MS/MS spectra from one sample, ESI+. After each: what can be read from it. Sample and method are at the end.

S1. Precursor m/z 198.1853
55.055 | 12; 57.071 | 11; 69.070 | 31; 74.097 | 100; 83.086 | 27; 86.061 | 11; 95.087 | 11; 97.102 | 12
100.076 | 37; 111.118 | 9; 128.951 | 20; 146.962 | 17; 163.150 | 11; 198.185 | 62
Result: Composition C12H24NO+; not identified further. Elutes at 4.9 min.
Peak assignments: 198.185 = precursor; 111.118 = C8H15+ (loss of C4H9NO); 100.076 = C5H10NO+ (loss of C7H14); 97.102 = C7H13+ (loss of C5H11NO); 95.087 = C7H11+ (loss of C5H13NO); 86.061 = C4H8NO+ (loss of C8H16); 83.086 = C6H11+ (loss of C6H13NO); 74.097 = C4H12N+ (loss of C8H12O); 69.070 = C5H9+ (loss of C7H15NO); 57.071 = C4H9+ (loss of C8H15NO); 55.055 = C4H7+ (loss of C8H17NO)

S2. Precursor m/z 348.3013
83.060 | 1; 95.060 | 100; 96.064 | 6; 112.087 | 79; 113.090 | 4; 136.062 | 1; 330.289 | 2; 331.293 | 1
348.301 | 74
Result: Ion C21H38N3O+, likely [M+H]+ of C21H37N3O; structure open. Elutes at 4.9 min.
Peak assignments: 348.301 = precursor; 112.087 = C5H10N3+; 95.060 = C5H7N2+

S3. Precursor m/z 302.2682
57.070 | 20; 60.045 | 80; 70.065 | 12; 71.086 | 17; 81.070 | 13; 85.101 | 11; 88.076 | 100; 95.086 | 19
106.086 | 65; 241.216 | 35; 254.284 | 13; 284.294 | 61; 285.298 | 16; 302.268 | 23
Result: Ion C17H36NO3+, likely [M+H]+ of C17H35NO3; structure open. Likely class: Fatty Acyls. Elutes at 5.0 min.
Chance of each structure for C17H35NO3 [M+H]+: N,N-bis(2-hydroxyethyl)tridecanamide, CCCCCCCCCCCCC(=O)N(CCO)CCO: 33%; none of these: 67%
Peak assignments: 302.268 = precursor; 241.216 = C15H29O2+ (loss of C2H7NO); 106.086 = C4H12NO2+ (loss of C13H24O); 95.086 = C7H11+; 88.076 = C4H10NO+; 85.101 = C6H13+; 81.070 = C6H9+; 71.086 = C5H11+; 70.065 = C4H8N+; 60.045 = C2H6NO+; 57.070 = C4H9+

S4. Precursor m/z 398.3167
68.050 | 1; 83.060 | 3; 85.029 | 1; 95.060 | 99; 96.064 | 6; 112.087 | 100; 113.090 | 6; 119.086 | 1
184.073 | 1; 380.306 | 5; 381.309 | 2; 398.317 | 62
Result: Ion C25H40N3O+, likely [M+H]+ of C25H39N3O; structure open. Elutes at 5.1 min.
Peak assignments: 398.317 = precursor; 380.306 = C25H38N3+ (loss of H2O); 112.087 = C5H10N3+; 95.060 = C5H7N2+

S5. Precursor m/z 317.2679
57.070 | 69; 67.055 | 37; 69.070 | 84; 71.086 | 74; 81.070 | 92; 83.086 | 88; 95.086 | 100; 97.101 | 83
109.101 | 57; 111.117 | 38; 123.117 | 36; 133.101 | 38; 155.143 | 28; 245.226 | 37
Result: Formula C18H36O4, ion [M+H]+. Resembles 9,10-Dihydroxystearic acid (CCCCCCCCC(O)C(O)CCCCCCCC(=O)O) but not peak for peak; possibly an isomer. In shorthand, FA 18:0;O2. The spectrum does not place double bonds or branches. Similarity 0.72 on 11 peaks. Elutes at 5.1 min.
Peak assignments: 109.101 = C8H13+; 97.101 = C7H13+; 95.086 = C7H11+; 83.086 = C6H11+; 81.070 = C6H9+; 71.086 = C5H11+; 69.070 = C5H9+; 67.055 = C5H7+; 57.070 = C4H9+

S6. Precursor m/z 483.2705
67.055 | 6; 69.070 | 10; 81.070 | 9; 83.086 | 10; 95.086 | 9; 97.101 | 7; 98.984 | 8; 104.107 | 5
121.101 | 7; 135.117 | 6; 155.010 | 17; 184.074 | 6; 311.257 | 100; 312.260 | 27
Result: Ion C22H44O9P+, likely [M+H]+ of C22H43O9P; structure open. Elutes at 5.2 min.
Peak assignments: 311.257 = C19H35O3+ (loss of C3H9O6P); 155.010 = C3H8O5P+; 135.117 = C10H15+; 121.101 = C9H13+; 98.984 = H4O4P+; 97.101 = C7H13+; 95.086 = C7H11+; 83.086 = C6H11+; 81.070 = C6H9+; 69.070 = C5H9+; 67.055 = C5H7+

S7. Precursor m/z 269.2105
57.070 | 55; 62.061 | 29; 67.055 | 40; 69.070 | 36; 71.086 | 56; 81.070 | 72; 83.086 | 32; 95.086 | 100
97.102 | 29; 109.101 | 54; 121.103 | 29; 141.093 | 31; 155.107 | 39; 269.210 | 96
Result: Composition C16H29O3+; not identified further. Elutes at 5.2 min.
Peak assignments: 269.210 = precursor; 155.107 = C9H15O2+ (loss of C7H14O); 109.101 = C8H13+ (loss of C8H16O3); 97.102 = C7H13+ (loss of C9H16O3); 95.086 = C7H11+ (loss of C9H18O3); 83.086 = C6H11+ (loss of C10H18O3); 81.070 = C6H9+ (loss of C10H20O3); 71.086 = C5H11+ (loss of C11H18O3); 69.070 = C5H9+; 67.055 = C5H7+; 57.070 = C4H9+

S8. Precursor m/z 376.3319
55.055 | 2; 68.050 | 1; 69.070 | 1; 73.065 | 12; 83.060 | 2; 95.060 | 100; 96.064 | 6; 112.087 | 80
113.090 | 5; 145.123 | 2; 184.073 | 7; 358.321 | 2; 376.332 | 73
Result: Ion C23H42N3O+, likely [M+H]+ of C23H41N3O; structure open. Elutes at 5.2 min.
Peak assignments: 376.332 = precursor; 112.087 = C5H10N3+; 95.060 = C5H7N2+; 73.065 = C4H9O+

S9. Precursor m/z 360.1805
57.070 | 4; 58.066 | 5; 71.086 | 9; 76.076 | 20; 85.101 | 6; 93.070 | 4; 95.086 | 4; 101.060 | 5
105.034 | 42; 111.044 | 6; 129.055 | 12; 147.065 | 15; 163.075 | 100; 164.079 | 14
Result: Composition C20H26NO5+; not identified further. Likely class: Benzene and substituted derivatives. Elutes at 5.4 min.
Peak assignments: 163.075 = C10H11O2+ (loss of C10H15NO3); 147.065 = C6H11O4+; 129.055 = C6H9O3+; 111.044 = C6H7O2+; 105.034 = C7H5O+; 101.060 = C5H9O2+; 95.086 = C7H11+; 93.070 = C7H9+; 85.101 = C6H13+; 71.086 = C5H11+; 57.070 = C4H9+

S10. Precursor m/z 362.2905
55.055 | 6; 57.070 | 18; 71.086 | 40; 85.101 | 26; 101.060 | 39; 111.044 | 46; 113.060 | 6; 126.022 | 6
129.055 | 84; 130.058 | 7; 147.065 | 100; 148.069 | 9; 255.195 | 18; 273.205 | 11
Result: Ion C19H40NO5+, likely [M+NH4]+ of C19H36O5; structure open. Elutes at 5.4 min.
Peak assignments: 273.205 = C15H29O4+ (loss of C4H11NO); 147.065 = C6H11O4+; 129.055 = C6H9O3+; 113.060 = C6H9O2+; 111.044 = C6H7O2+; 101.060 = C5H9O2+; 85.101 = C6H13+; 71.086 = C5H11+; 57.070 = C4H9+; 55.055 = C4H7+

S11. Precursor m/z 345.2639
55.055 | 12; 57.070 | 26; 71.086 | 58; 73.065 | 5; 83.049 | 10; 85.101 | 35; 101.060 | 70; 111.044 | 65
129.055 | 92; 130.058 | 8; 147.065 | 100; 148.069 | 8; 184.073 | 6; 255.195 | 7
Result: Ion C19H37O5+, likely [M+H]+ of C19H36O5; structure open. Elutes at 5.4 min.
Peak assignments: 255.195 = C15H27O3+ (loss of C4H10O2); 147.065 = C6H11O4+ (loss of C13H26O); 129.055 = C6H9O3+; 111.044 = C6H7O2+; 101.060 = C5H9O2+; 85.101 = C6H13+; 83.049 = C5H7O+; 73.065 = C4H9O+; 71.086 = C5H11+; 57.070 = C4H9+; 55.055 = C4H7+

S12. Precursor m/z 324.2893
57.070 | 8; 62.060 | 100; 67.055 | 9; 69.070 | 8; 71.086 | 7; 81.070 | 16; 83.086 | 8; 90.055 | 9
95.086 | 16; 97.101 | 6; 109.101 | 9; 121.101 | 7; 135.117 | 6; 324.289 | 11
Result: [M+H]+ of NAE 18:2, C20H37NO2. Elutes at 5.5 min.
Peak assignments: 324.289 = precursor; 135.117 = C10H15+ (loss of C10H23NO2); 121.101 = C9H13+; 109.101 = C8H13+; 97.101 = C7H13+; 95.086 = C7H11+; 90.055 = C3H8NO2+; 83.086 = C6H11+; 81.070 = C6H9+; 71.086 = C5H11+; 69.070 = C5H9+; 67.055 = C5H7+; 62.060 = C2H8NO+; 57.070 = C4H9+

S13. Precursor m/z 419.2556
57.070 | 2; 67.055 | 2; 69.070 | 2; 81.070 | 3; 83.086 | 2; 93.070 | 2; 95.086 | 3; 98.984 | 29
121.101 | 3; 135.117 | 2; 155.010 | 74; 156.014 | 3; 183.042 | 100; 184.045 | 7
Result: Composition C21H40O6P+; not identified further. This ion alone may not settle the call. Elutes at 5.5 min.
Peak assignments: 183.042 = C5H12O5P+; 155.010 = C3H8O5P+; 98.984 = H4O4P+

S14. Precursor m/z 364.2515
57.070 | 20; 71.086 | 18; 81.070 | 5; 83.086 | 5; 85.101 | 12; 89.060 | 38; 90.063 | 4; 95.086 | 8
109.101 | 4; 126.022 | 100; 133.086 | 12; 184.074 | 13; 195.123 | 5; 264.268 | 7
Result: [M+H]+ of C18H37NO4S. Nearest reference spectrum Tau-C16:0, CCCCCCCCCCCCCCCC(=O)NCCS(=O)(=O)O; the fit is partial, so an isomer is as likely. Branching and double-bond position are not determined by this spectrum. Elutes at 5.5 min.
Peak assignments: 126.022 = C2H8NO3S+; 109.101 = C8H13+; 95.086 = C7H11+; 85.101 = C6H13+; 83.086 = C6H11+; 81.070 = C6H9+; 71.086 = C5H11+; 57.070 = C4H9+

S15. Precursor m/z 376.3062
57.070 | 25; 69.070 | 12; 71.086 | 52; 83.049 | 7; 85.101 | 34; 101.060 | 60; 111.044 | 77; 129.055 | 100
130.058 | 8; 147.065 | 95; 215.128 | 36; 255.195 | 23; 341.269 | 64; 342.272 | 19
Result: Ion C20H42NO5+, likely [M+NH4]+ of C20H38O5; structure open. Elutes at 5.5 min.
Peak assignments: 341.269 = C20H37O4+ (loss of H2O + NH3); 147.065 = C6H11O4+; 129.055 = C6H9O3+; 111.044 = C6H7O2+; 101.060 = C5H9O2+; 85.101 = C6H13+; 83.049 = C5H7O+; 71.086 = C5H11+; 69.070 = C5H9+; 57.070 = C4H9+

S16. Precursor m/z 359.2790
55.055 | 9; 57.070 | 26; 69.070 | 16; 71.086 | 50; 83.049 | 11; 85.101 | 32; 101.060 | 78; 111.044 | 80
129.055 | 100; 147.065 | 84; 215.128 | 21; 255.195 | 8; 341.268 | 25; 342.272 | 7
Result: Ion C20H39O5+, likely [M+H]+ of C20H38O5; structure open. Elutes at 5.6 min.
Peak assignments: 341.268 = C20H37O4+ (loss of H2O); 255.195 = C15H27O3+ (loss of C5H12O2); 215.128 = C11H19O4+ (loss of C9H20O); 147.065 = C6H11O4+; 129.055 = C6H9O3+; 111.044 = C6H7O2+; 101.060 = C5H9O2+; 85.101 = C6H13+; 83.049 = C5H7O+; 71.086 = C5H11+; 69.070 = C5H9+; 57.070 = C4H9+; 55.055 = C4H7+

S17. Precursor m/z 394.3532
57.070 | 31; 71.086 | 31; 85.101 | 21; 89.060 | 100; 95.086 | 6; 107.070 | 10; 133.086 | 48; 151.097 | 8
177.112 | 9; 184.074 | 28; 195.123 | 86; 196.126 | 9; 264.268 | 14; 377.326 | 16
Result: Ion C21H48NO5+, likely [M+NH4]+ of C21H44O5; structure open. Elutes at 5.6 min.
Chance of each structure for C21H44O5 [M+NH4]+: 2-[2-[2-(2-tridecoxyethoxy)ethoxy]ethoxy]ethanol, CCCCCCCCCCCCCOCCOCCOCCOCCO: 30%; 2-[2-[2-[2-(11-methyldodecoxy)ethoxy]ethoxy]ethoxy]ethanol, CC(C)CCCCCCCCCCOCCOCCOCCOCCO: 5%; none of these: 65%
Peak assignments: 377.326 = C21H45O5+ (loss of NH3); 264.268 = C18H34N+ (loss of C3H14O5); 195.123 = C8H19O5+ (loss of C13H29N); 151.097 = C6H15O4+; 107.070 = C4H11O3+; 95.086 = C7H11+; 85.101 = C6H13+; 71.086 = C5H11+; 57.070 = C4H9+

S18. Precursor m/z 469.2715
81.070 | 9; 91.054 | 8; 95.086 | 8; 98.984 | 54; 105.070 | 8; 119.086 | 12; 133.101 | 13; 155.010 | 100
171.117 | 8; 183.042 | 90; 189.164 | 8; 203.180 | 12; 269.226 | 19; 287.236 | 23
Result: Composition C25H42O6P+; not identified further. This ion alone may not settle the call. Elutes at 5.6 min.
Peak assignments: 287.236 = C20H31O+ (loss of C5H11O5P); 269.226 = C20H29+; 203.180 = C15H23+; 189.164 = C14H21+; 183.042 = C5H12O5P+; 171.117 = C13H15+; 155.010 = C3H8O5P+; 133.101 = C10H13+; 119.086 = C9H11+; 105.070 = C8H9+; 98.984 = H4O4P+; 95.086 = C7H11+; 91.054 = C7H7+; 81.070 = C6H9+

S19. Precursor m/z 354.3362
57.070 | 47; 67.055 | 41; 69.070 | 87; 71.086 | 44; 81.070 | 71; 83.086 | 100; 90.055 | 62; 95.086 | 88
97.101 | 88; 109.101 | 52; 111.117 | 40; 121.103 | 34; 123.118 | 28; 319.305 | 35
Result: Composition C22H44NO2+; not identified further. Elutes at 5.8 min.
Peak assignments: 111.117 = C8H15+; 109.101 = C8H13+; 97.101 = C7H13+; 95.086 = C7H11+; 90.055 = C3H8NO2+; 83.086 = C6H11+; 81.070 = C6H9+; 71.086 = C5H11+; 69.070 = C5H9+; 67.055 = C5H7+; 57.070 = C4H9+

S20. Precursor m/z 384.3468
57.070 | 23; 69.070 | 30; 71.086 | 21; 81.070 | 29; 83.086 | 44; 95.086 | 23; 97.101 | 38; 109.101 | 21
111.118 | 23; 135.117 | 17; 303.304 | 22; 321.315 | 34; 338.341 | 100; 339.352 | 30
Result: Ion C23H46NO3+, likely [M+H]+ of C23H45NO3; structure open. Elutes at 5.9 min.
Chance of each structure for C23H45NO3 [M+H]+: 23-amino-23-oxotricosanoic acid, NC(=O)CCCCCCCCCCCCCCCCCCCCCC(=O)O: 14%; none of these: 86%
Peak assignments: 338.341 = C22H44NO+ (loss of CH2O2); 321.315 = C22H41O+ (loss of CH5NO2); 303.304 = C22H39+ (loss of CH7NO3); 135.117 = C10H15+; 109.101 = C8H13+; 97.101 = C7H13+; 95.086 = C7H11+; 83.086 = C6H11+; 81.070 = C6H9+; 71.086 = C5H11+; 69.070 = C5H9+; 57.070 = C4H9+

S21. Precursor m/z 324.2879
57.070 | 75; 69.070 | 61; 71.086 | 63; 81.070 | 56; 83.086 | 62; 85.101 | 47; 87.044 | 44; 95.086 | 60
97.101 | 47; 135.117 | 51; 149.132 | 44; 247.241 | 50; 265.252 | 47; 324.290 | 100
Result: Composition C20H38NO2+; not identified further. Elutes at 5.9 min.
Peak assignments: 324.290 = precursor; 265.252 = C18H33O+ (loss of C2H5NO); 247.241 = C18H31+ (loss of C2H7NO2); 149.132 = C11H17+ (loss of C9H21NO2); 135.117 = C10H15+ (loss of C10H23NO2); 97.101 = C7H13+; 95.086 = C7H11+; 87.044 = C4H7O2+; 85.101 = C6H13+; 83.086 = C6H11+; 81.070 = C6H9+; 71.086 = C5H11+; 69.070 = C5H9+; 57.070 = C4H9+

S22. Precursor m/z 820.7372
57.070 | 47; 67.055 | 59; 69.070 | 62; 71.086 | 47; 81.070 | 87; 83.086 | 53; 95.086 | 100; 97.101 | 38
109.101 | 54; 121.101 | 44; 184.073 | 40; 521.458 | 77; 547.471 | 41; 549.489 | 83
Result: [M+NH4]+ of TG 48:2, C51H94O6 (rule-based lipid annotation). Elutes at 6.3 min.
Peak assignments: 549.489 = C35H65O4+; 547.471 = C35H63O4+; 521.458 = C33H61O4+; 121.101 = C9H13+; 109.101 = C8H13+; 97.101 = C7H13+; 95.086 = C7H11+; 83.086 = C6H11+; 81.070 = C6H9+; 71.086 = C5H11+; 69.070 = C5H9+; 67.055 = C5H7+; 57.070 = C4H9+

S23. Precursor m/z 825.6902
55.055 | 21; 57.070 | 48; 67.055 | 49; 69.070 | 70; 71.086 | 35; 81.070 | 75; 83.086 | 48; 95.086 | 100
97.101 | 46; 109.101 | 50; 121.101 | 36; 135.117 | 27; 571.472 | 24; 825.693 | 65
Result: Ion formula probably C51H94NaO6+. Elutes at 7.4 min.
Peak assignments: 825.693 = precursor; 135.117 = C10H15+; 121.101 = C9H13+; 109.101 = C8H13+; 97.101 = C7H13+; 95.086 = C7H11+; 83.086 = C6H11+; 81.070 = C6H9+; 71.086 = C5H11+; 69.070 = C5H9+; 67.055 = C5H7+; 57.070 = C4H9+; 55.055 = C4H7+

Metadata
Organism or sample type: Mus musculus
Instrument: Q-Exactive
Preparation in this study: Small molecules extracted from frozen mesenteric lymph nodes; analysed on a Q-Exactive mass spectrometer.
Time: 6 weeks
Genotype: LDLR knockout
Material: mesenteric lymph node
Latitude and longitude as deposited: 32.84 N, 117.26 W
Medium: high-fat diet
Treatment: room air control
Project: Mouse Mesenteric Lymph Node Metabolites
